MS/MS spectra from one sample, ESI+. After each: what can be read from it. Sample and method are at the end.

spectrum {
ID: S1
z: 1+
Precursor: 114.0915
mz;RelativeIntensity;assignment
114.092;999;C6H12NO+ (precursor)
79.055;135;C6H7+ loss of H2O + NH3
69.070;115;C5H9+ loss of CH3NO
96.081;74;C6H10N+ loss of H2O
55.055;43;C4H7+ loss of C2H5NO
97.065;23;C6H9O+ loss of NH3
55.018;22;C3H3O+ loss of C3H9N
68.050;19;C4H6N+ loss of C2H6O
67.055;18;C5H7+ loss of CH5NO
72.081;13;C4H10N+ loss of C2H2O
95.050;10;
71.086;9;C5H11+ loss of HNCO
76.007;9;
84.081;8;C5H10N+ loss of CH2O
104.966;8;
86.097;8;C5H12N+ loss of CO
71.029;7;
}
The ion is C6H12NO+. Eluted at 0.0 min. CE 35.

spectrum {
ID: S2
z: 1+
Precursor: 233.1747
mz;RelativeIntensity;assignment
57.034;999;C3H5O+ loss of C9H20O3
59.050;430;C3H7O+ loss of C9H18O3
81.070;97;C6H9+ loss of C6H16O4
215.854;70;
151.898;65;
73.071;65;
}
The ion is C12H25O4+. Eluted at 0.0 min. CE 35.
Ranked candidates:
- C=CCOCC(C)OCC(C)OCC(C)O as [M+H]+ 5%
- Tetrapropylene glycol, CC(O)COC(C)COC(C)COC(C)CO as [M+H-H2O]+ 5%
- something else 90%

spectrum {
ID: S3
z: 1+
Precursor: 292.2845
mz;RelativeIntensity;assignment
59.050;999;C3H7O+
57.070;501;C4H9+
71.086;500;C5H11+
85.102;469;C6H13+
117.091;141;C6H13O2+ loss of C10H25NO
135.102;75;C6H15O3+ loss of C10H23N
114.893;51;
112.896;41;
}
Ion C16H38NO3+, likely [M+NH4]+ of C16H34O3; structure open. Eluted at 0.0 min. CE 35.

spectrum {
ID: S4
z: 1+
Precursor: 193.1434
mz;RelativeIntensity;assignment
59.050;999;C3H7O+ loss of C6H14O3
57.034;57;C3H5O+ loss of C6H16O3
68.910;45;
55.961;43;
}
The ion is C9H21O4+. Eluted at 0.0 min. CE 35.
Ranked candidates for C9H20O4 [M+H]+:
- 2-[2-(2-hydroxypropoxy)propoxy]propan-1-ol, CC(O)COC(C)COC(C)CO 30%
- 3-[3-(3-hydroxypropoxy)propoxy]propan-1-ol, OCCCOCCCOCCCO 5%
- something else 65%

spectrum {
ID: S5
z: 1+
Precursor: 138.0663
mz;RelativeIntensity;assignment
56.013;999;C2H2NO+ loss of C4H6N2
129.845;287;
54.058;286;
112.881;248;
}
The ion is C6H8N3O+. Eluted at 0.1 min. CE 35.

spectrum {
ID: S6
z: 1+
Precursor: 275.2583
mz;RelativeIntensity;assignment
59.050;999;C3H7O+
71.086;626;C5H11+
85.102;545;C6H13+ loss of C10H22O3
57.070;321;C4H9+
117.091;79;C6H13O2+ loss of C10H22O
}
Ion C16H35O3+, likely [M+H]+ of C16H34O3; structure open. Eluted at 0.3 min. CE 35.
Ranked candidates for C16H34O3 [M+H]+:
- 1-(1-decoxypropan-2-yloxy)propan-2-ol, CCCCCCCCCCOCC(C)OCC(C)O 11%
- CC(C)CCCC(C)CCOCC(C)OCC(C)O (in silico) 8%
- something else 81%

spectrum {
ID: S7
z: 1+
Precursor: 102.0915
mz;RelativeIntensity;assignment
60.045;999;C2H6NO+ loss of C3H6
61.029;55;
102.092;51;C5H12NO+ (precursor)
}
The ion is C5H12NO+. Eluted at 0.4 min. CE 35.

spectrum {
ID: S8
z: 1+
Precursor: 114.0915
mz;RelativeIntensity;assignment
114.092;999;C6H12NO+ (precursor)
79.055;147;C6H7+ loss of H2O + NH3
69.070;119;C5H9+ loss of CH3NO
96.081;83;C6H10N+ loss of H2O
55.055;52;C4H7+ loss of C2H5NO
68.050;28;C4H6N+ loss of C2H6O
67.054;24;C5H7+ loss of CH5NO
55.018;23;C3H3O+ loss of C3H9N
97.065;22;C6H9O+ loss of NH3
72.081;21;C4H10N+ loss of C2H2O
86.097;12;C5H12N+ loss of CO
95.049;10;
70.065;10;C4H8N+ loss of C2H4O
71.049;9;C4H7O+ loss of C2H5N
86.880;9;
86.884;8;
86.866;7;
}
The ion is C6H12NO+. Eluted at 0.5 min. CE 35.

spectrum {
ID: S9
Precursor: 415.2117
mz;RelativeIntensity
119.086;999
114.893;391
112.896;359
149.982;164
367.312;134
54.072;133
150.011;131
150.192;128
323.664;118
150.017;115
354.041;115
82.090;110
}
No confident match or formula. Eluted at 0.6 min. CE 35.

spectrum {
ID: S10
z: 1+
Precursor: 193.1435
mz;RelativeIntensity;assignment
59.050;999;C3H7O+ loss of C6H14O3
57.902;48;
98.025;47;
139.848;41;
57.034;41;C3H5O+ loss of C6H16O3
}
Ion C9H21O4+, likely [M+H]+ of C9H20O4; structure open. Eluted at 0.7 min. CE 35.
Ranked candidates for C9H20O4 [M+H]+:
- 2-[2-(2-hydroxypropoxy)propoxy]propan-1-ol, CC(O)COC(C)COC(C)CO 19%
- 1-[2-(2-hydroxypropoxy)propoxy]propan-2-ol, CC(O)COCC(C)OCC(C)O 10%
- 3-[3-(3-hydroxypropoxy)propoxy]propan-1-ol, OCCCOCCCOCCCO 7%
- something else 64%

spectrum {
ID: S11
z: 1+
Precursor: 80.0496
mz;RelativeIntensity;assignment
80.050;999;C5H6N+ (precursor)
53.039;84;C4H5+ loss of HCN
77.882;10;
74.954;9;
}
The ion is C5H6N+. Eluted at 0.7 min. CE 35.

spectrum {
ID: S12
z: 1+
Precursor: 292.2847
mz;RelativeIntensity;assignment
59.050;999;C3H7O+
71.086;527;C5H11+
57.070;447;C4H9+
85.102;447;C6H13+
117.091;131;C6H13O2+ loss of C10H25NO
135.102;100;C6H15O3+ loss of C10H23N
112.896;58;
57.034;50;C3H5O+
114.893;46;
83.086;46;C6H11+
}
Ion C16H38NO3+, likely [M+NH4]+ of C16H34O3; structure open. Eluted at 0.7 min. CE 35.

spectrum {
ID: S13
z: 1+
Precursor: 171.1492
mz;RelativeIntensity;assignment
72.045;999;C3H6NO+ loss of C6H13N
171.150;671;C9H19N2O+ (precursor)
89.071;574;C3H9N2O+ loss of C6H10
55.054;528;C4H7+ loss of C5H12N2O
83.086;351;C6H11+ loss of C3H8N2O
96.922;239;
151.072;197;
112.952;191;
153.112;185;
120.964;180;
111.124;178;
136.850;176;
}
Ion C9H19N2O+, likely [M+H]+ of C9H18N2O; structure open. Eluted at 0.8 min. CE 35.
Ranked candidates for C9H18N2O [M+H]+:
- 3-Cyclohexyl-1,1-dimethylurea, CN(C)C(=O)NC1CCCCC1 25%
- something else 75%

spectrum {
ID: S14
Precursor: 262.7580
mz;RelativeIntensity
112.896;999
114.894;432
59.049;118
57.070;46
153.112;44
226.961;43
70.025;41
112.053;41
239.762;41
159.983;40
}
Not annotated. Eluted at 0.8 min. CE 35.

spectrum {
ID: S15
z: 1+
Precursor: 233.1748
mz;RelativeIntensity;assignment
57.034;999;C3H5O+ loss of C9H20O3
59.050;356;C3H7O+ loss of C9H18O3
171.900;65;
81.070;65;C6H9+ loss of C6H16O4
68.942;64;
175.088;64;
113.988;57;
187.973;55;
156.936;54;
163.166;54;
}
The ion is C12H25O4+. Eluted at 0.9 min. CE 35.
Ranked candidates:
- C=CCOCC(C)OCC(C)OCC(C)O as [M+H]+ 5%
- Tetrapropylene glycol, CC(O)COC(C)COC(C)COC(C)CO as [M+H-H2O]+ 5%
- something else 90%

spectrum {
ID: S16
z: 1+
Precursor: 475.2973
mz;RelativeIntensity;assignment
363.173;999;C20H28O4P+ loss of C8H16
251.048;872;C12H12O4P+
307.110;603;C16H20O4P+ loss of C12H24
419.236;350;C24H36O4P+ loss of C4H8
57.070;126;C4H9+
475.299;40;C28H44O4P+ (precursor)
}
The ion is C28H44O4P+. Eluted at 0.9 min. CE 35.

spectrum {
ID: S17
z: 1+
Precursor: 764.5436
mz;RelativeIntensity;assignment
575.507;999;C37H67O4+ loss of C3H12NO6P
95.086;117;C7H11+
81.071;113;C6H9+
69.070;81;C5H9+
83.086;81;C6H11+
67.055;73;C5H7+
121.102;66;C9H13+
97.102;57;C7H13+
135.118;56;C10H15+
109.102;55;C8H13+
}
Lipid: PG 34:2 (C40H75O10P, [M+NH4]+). Only the total of carbons and double bonds is known. Eluted at 0.9 min. CE 35.

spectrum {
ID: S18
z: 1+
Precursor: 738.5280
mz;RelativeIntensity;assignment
549.491;999;C35H65O4+ loss of C3H12NO6P
95.086;121;C7H11+
81.071;107;C6H9+
83.086;75;C6H11+
69.070;60;C5H9+
67.055;60;C5H7+
109.102;59;C8H13+
71.086;51;C5H11+
97.102;51;C7H13+
121.102;49;C9H13+
85.102;42;C6H13+
}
Lipid: PG 32:1 (C38H73O10P, [M+NH4]+). Sum composition; the individual chains are not resolved. Eluted at 0.9 min. CE 35.

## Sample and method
Organism: Vibrio cholerae
Instrument: Thermo Fusion Orbitrap
Material: bacterial cells
Method: hilic pos
Strain: N16961 background
Sample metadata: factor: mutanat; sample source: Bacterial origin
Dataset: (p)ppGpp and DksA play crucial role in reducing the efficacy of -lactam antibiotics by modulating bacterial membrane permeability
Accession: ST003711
